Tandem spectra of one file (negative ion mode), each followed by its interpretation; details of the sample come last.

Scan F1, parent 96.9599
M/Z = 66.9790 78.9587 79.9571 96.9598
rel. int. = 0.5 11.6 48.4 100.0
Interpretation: The ion is HO4S-. Possibly formed in the source. RT 7.8 min. Collision energy 35.

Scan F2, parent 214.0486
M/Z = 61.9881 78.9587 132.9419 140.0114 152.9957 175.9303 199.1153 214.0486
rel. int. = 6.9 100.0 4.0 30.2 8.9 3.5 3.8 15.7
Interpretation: The ion is C5H13NO6P-. Likely class: Glycerophospholipids. RT 7.8 min. Collision energy 35.
Peak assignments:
78.9587 = O3P-
140.0114 = C2H7NO4P- loss of C3H6O2
152.9957 = C3H6O5P- loss of C2H7NO
214.0486 = C5H13NO6P- precursor

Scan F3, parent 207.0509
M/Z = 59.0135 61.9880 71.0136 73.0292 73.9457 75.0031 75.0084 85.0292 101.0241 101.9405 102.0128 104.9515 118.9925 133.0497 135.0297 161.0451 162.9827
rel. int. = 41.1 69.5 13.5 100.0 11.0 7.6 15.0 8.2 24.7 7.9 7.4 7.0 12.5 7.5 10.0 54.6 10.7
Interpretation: The ion is C7H11O7-. Likely class: Organooxygen compounds. RT 7.8 min. Collision energy 35.
Peak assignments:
59.0135 = C2H3O2-
71.0136 = C3H3O2-
73.0292 = C3H5O2-
75.0084 = C2H3O3-
85.0292 = C4H5O2-
101.0241 = C4H5O3-
133.0497 = C5H9O4- loss of C2H2O3
135.0297 = C4H7O5- loss of C3H4O2
161.0451 = C6H9O5- loss of CH2O2

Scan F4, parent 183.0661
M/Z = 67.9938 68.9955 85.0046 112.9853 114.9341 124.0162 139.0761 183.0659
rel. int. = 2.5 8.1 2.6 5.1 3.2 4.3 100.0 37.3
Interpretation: C9H11O4-; most likely C9H12O4 as [M-H]-. No structure assigned. RT 7.8 min. Collision energy 35.
Peak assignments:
139.0761 = C8H11O2- loss of CO2
183.0659 = C9H11O4- precursor
Structure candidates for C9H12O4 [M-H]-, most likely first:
bicyclo[2.2.1]heptane-2,3-dicarboxylic acid, O=C(O)C1C2CCC(C2)C1C(=O)O: 0.21
1-methylcyclohex-4-ene-1,2-dicarboxylic acid, CC1(C(=O)O)CC=CCC1C(=O)O: 0.03
not listed: 0.76

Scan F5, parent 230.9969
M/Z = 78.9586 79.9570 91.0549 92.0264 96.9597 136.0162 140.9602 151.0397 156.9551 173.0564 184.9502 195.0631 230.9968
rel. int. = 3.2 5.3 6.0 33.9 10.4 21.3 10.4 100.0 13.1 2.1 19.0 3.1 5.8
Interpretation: C8H7O6S-; most likely C8H8O6S as [M-H]-. No structure assigned. RT 7.8 min. Collision energy 35.
Peak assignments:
91.0549 = C7H7-
92.0264 = C6H4O-•
96.9597 = HO4S-
136.0162 = C7H4O3-•
151.0397 = C8H7O3- loss of SO3
230.9968 = C8H7O6S- precursor
Structure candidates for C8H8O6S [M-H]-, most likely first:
methyl-4-hydroxybenzoate O-sulfate, COC(=O)c1ccc(OS(=O)(=O)O)cc1: 0.27
Vanillin-4-sulfate, COc1cc(C=O)ccc1OS(=O)(=O)O: 0.04
COC(=O)c1cccc(OS(=O)(=O)O)c1 (in silico): 0.04
not listed: 0.65

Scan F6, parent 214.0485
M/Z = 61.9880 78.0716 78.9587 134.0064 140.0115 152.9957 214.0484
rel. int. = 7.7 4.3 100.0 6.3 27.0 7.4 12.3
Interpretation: The ion is C5H13NO6P-. Likely class: Glycerophospholipids. RT 7.9 min. Collision energy 35.
Peak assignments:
78.9587 = O3P-
140.0115 = C2H7NO4P- loss of C3H6O2
152.9957 = C3H6O5P- loss of C2H7NO
214.0484 = C5H13NO6P- precursor

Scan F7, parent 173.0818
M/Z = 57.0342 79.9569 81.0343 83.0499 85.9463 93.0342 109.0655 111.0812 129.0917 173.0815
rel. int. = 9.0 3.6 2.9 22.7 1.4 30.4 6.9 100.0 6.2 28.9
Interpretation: [M-H]- of Suberic acid (C8H14O4); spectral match. O=C(O)CCCCCCC(=O)O Lipid shorthand: FA 8:1;O2. Belongs to Fatty Acyls. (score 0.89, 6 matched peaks). RT 7.9 min. Collision energy 35.
Peak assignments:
57.0342 = C3H5O-
81.0343 = C5H5O- loss of C3H8O3
83.0499 = C5H7O- loss of C3H6O3
109.0655 = C7H9O- loss of CH2O2 + H2O
111.0812 = C7H11O- loss of CH2O3
129.0917 = C7H13O2- loss of CO2
173.0815 = C8H13O4- precursor

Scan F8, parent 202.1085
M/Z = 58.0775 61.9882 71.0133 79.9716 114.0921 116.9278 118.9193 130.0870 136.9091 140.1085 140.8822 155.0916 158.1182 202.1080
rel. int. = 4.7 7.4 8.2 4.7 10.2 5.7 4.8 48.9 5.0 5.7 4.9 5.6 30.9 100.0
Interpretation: The ion is C9H16NO4-. Likely class: Carboxylic acids and derivatives. RT 7.9 min. Collision energy 35.
Peak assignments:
71.0133 = C3H3O2-
114.0921 = C6H12NO- loss of C3H4O3
130.0870 = C6H12NO2- loss of C3H4O2
140.1085 = C8H14NO- loss of CH2O3
158.1182 = C8H16NO2- loss of CO2
202.1080 = C9H16NO4- precursor

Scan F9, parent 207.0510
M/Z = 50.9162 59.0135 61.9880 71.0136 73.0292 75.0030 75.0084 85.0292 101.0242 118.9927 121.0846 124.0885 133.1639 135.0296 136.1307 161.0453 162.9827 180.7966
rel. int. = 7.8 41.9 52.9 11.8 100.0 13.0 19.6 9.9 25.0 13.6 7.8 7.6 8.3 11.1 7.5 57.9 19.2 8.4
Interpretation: The ion is C7H11O7-. Likely class: Organooxygen compounds. RT 7.9 min. Collision energy 35.
Peak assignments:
59.0135 = C2H3O2-
71.0136 = C3H3O2-
73.0292 = C3H5O2-
75.0084 = C2H3O3-
85.0292 = C4H5O2-
101.0242 = C4H5O3-
135.0296 = C4H7O5- loss of C3H4O2
161.0453 = C6H9O5- loss of CH2O2

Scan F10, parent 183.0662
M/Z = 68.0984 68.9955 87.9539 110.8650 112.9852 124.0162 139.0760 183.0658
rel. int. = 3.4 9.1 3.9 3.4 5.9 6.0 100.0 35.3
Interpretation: C9H11O4-; most likely C9H12O4 as [M-H]-. No structure assigned. RT 7.9 min. Collision energy 35.
Peak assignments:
139.0760 = C8H11O2- loss of CO2
183.0658 = C9H11O4- precursor
Structure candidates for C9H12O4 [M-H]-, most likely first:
bicyclo[2.2.1]heptane-2,3-dicarboxylic acid, O=C(O)C1C2CCC(C2)C1C(=O)O: 0.21
1-methylcyclohex-4-ene-1,2-dicarboxylic acid, CC1(C(=O)O)CC=CCC1C(=O)O: 0.03
not listed: 0.76

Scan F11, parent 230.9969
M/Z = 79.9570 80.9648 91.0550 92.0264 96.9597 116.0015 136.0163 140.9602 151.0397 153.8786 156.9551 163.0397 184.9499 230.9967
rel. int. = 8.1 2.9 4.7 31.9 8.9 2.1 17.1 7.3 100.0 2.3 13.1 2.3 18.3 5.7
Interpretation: C8H7O6S-; most likely C8H8O6S as [M-H]-. No structure assigned. RT 7.9 min. Collision energy 35.
Peak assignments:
91.0550 = C7H7-
92.0264 = C6H4O-•
96.9597 = HO4S-
136.0163 = C7H4O3-•
151.0397 = C8H7O3- loss of SO3
230.9967 = C8H7O6S- precursor
Structure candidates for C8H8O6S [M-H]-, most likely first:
methyl-4-hydroxybenzoate O-sulfate, COC(=O)c1ccc(OS(=O)(=O)O)cc1: 0.27
Vanillin-4-sulfate, COc1cc(C=O)ccc1OS(=O)(=O)O: 0.04
COC(=O)c1cccc(OS(=O)(=O)O)c1 (in silico): 0.04
not listed: 0.65

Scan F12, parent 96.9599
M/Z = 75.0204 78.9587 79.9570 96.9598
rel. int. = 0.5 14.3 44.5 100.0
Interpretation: The ion is HO4S-. Possibly formed in the source. RT 8.0 min. Collision energy 35.

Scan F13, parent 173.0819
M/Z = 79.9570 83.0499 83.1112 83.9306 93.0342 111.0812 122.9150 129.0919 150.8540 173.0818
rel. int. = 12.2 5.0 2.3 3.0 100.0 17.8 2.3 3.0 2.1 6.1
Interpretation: The ion is C8H13O4-. RT 8.0 min. Collision energy 35.
Peak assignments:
83.0499 = C5H7O- loss of C3H6O3
93.0342 = C6H5O- loss of C2H8O3
111.0812 = C7H11O- loss of CH2O3
173.0818 = C8H13O4- precursor

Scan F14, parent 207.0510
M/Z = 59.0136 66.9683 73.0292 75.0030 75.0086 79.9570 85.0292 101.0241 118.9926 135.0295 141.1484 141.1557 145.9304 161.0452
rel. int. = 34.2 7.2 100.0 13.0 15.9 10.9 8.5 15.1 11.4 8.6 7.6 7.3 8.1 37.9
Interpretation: The ion is C7H11O7-. RT 8.0 min. Collision energy 35.
Peak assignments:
59.0136 = C2H3O2-
73.0292 = C3H5O2-
75.0086 = C2H3O3-
85.0292 = C4H5O2-
101.0241 = C4H5O3-
135.0295 = C4H7O5- loss of C3H4O2
161.0452 = C6H9O5- loss of CH2O2

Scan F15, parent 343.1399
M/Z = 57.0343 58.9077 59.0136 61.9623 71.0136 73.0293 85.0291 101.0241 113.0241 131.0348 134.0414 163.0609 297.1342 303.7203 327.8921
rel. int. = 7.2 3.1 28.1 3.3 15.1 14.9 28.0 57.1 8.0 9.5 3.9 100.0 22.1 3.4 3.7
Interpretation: The ion is C16H23O8-. RT 8.0 min. Collision energy 35.
Peak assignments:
57.0343 = C3H5O-
59.0136 = C2H3O2-
71.0136 = C3H3O2-
73.0293 = C3H5O2-
85.0291 = C4H5O2-
101.0241 = C4H5O3-
113.0241 = C5H5O3-
131.0348 = C5H7O4-
163.0609 = C6H11O5-
297.1342 = C15H21O6- loss of CH2O2

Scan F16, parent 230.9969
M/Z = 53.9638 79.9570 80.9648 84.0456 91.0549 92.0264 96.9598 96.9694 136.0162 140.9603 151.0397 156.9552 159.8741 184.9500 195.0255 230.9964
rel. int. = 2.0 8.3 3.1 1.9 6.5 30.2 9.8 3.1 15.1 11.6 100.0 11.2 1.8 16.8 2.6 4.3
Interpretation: C8H7O6S-; most likely C8H8O6S as [M-H]-. No structure assigned. RT 8.0 min. Collision energy 35.
Peak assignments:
91.0549 = C7H7-
92.0264 = C6H4O-•
96.9598 = HO4S-
136.0162 = C7H4O3-•
151.0397 = C8H7O3- loss of SO3
230.9964 = C8H7O6S- precursor
Structure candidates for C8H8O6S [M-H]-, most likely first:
methyl-4-hydroxybenzoate O-sulfate, COC(=O)c1ccc(OS(=O)(=O)O)cc1: 0.27
Vanillin-4-sulfate, COc1cc(C=O)ccc1OS(=O)(=O)O: 0.04
COC(=O)c1cccc(OS(=O)(=O)O)c1 (in silico): 0.04
not listed: 0.65

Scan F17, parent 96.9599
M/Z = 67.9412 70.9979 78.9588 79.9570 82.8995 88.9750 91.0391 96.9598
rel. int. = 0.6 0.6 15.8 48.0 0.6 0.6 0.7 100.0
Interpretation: The ion is HO4S-. Possibly formed in the source. RT 8.0 min. Collision energy 35.

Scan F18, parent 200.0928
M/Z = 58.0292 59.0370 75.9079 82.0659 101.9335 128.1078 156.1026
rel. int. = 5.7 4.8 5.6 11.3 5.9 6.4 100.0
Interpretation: C9H14NO4-; most likely C9H15NO4 as [M-H]-. No structure assigned. RT 8.1 min. Collision energy 35.
Peak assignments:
58.0292 = C2H4NO-
82.0659 = C5H8N-
128.1078 = C7H14NO- loss of C2O3
156.1026 = C8H14NO2- loss of CO2

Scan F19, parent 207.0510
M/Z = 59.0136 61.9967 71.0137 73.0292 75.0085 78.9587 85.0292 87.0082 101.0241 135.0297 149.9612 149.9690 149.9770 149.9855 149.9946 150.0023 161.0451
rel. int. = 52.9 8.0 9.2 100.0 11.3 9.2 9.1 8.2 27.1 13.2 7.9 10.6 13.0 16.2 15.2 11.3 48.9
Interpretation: The ion is C7H11O7-. RT 8.1 min. Collision energy 35.
Peak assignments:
59.0136 = C2H3O2-
71.0137 = C3H3O2-
73.0292 = C3H5O2-
75.0085 = C2H3O3-
85.0292 = C4H5O2-
87.0082 = C3H3O3-
101.0241 = C4H5O3-
135.0297 = C4H7O5- loss of C3H4O2
161.0451 = C6H9O5- loss of CH2O2

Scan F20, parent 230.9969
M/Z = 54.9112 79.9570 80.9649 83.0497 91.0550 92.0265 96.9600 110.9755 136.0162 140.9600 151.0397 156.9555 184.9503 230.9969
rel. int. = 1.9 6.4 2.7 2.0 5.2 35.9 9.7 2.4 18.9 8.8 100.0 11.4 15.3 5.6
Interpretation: C8H7O6S-; most likely C8H8O6S as [M-H]-. No structure assigned. RT 8.1 min. Collision energy 35.
Peak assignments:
91.0550 = C7H7-
92.0265 = C6H4O-•
96.9600 = HO4S-
136.0162 = C7H4O3-•
151.0397 = C8H7O3- loss of SO3
230.9969 = C8H7O6S- precursor
Structure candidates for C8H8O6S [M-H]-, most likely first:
methyl-4-hydroxybenzoate O-sulfate, COC(=O)c1ccc(OS(=O)(=O)O)cc1: 0.27
Vanillin-4-sulfate, COc1cc(C=O)ccc1OS(=O)(=O)O: 0.04
COC(=O)c1cccc(OS(=O)(=O)O)c1 (in silico): 0.04
not listed: 0.65

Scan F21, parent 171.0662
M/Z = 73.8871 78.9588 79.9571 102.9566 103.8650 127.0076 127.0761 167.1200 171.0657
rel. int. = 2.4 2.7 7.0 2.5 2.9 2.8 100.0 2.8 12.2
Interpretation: C8H11O4-; most likely C8H12O4 as [M-H]-. No structure assigned. RT 8.1 min. Collision energy 35.
Peak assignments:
127.0761 = C7H11O2- loss of CO2
171.0657 = C8H11O4- precursor

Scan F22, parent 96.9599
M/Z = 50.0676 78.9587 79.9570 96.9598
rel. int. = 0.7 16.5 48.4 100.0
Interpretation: The ion is HO4S-. Possibly formed in the source. RT 8.1 min. Collision energy 35.

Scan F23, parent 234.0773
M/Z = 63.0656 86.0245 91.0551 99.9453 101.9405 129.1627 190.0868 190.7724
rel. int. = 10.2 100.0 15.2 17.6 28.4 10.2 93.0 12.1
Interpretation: C12H12NO4-; most likely C12H13NO4 as [M-H]-. No structure assigned. RT 8.1 min. Collision energy 35.
Peak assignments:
86.0245 = C3H4NO2-
91.0551 = C7H7-
190.0868 = C11H12NO2- loss of CO2
Structure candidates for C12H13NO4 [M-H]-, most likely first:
O=C(O)C=C(NCCc1ccccc1)C(=O)O (in silico): 0.15
4-phenylpyrrolidine-1,2-dicarboxylic acid, O=C(O)C1CC(c2ccccc2)CN1C(=O)O: 0.05
not listed: 0.80

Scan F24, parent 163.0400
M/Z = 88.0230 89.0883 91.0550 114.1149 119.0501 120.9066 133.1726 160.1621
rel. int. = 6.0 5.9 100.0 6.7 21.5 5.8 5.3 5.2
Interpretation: C9H7O3-; most likely C9H8O3 as [M-H]-. No structure assigned. RT 8.2 min. Collision energy 35.
Peak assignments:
91.0550 = C7H7- loss of C2O3
119.0501 = C8H7O- loss of CO2
Structure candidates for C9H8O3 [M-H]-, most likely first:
4-oxatricyclo[5.2.1.02,6]dec-1-ene-3,5-dione, O=C1OC(=O)C2C1=C1CCC2C1: 0.12
4-methyl-3a,7a-dihydro-2-benzofuran-1,3-dione, CC1=CC=CC2C(=O)OC(=O)C12: 0.03
Phenylpyruvic acid, O=C(O)C(=O)Cc1ccccc1: 0.03
not listed: 0.82

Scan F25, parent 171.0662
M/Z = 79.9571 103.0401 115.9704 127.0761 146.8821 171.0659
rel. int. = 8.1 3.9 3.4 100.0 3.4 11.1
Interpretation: C8H11O4-; most likely C8H12O4 as [M-H]-. No structure assigned. RT 8.2 min. Collision energy 35.
Peak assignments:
127.0761 = C7H11O2- loss of CO2
171.0659 = C8H11O4- precursor
Structure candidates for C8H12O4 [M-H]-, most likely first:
1,4-Cyclohexanedicarboxylic acid, O=C(O)C1CCC(C(=O)O)CC1: 0.30
not listed: 0.70

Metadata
Sample origin: Homo sapiens
Acquired on: Thermo Fusion Tribrid Orbitrap
Study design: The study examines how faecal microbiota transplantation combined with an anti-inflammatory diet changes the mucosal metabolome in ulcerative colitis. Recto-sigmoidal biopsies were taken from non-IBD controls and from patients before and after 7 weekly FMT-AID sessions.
Run details: treatment: none (non-IBD control); clinical group: non-IBD control; material: colon biopsy; chromatography: Reversed phase; ACQUITY UPLC CSH C18 (100 x 1 mm, 1.7 um); factor: Control
Dataset: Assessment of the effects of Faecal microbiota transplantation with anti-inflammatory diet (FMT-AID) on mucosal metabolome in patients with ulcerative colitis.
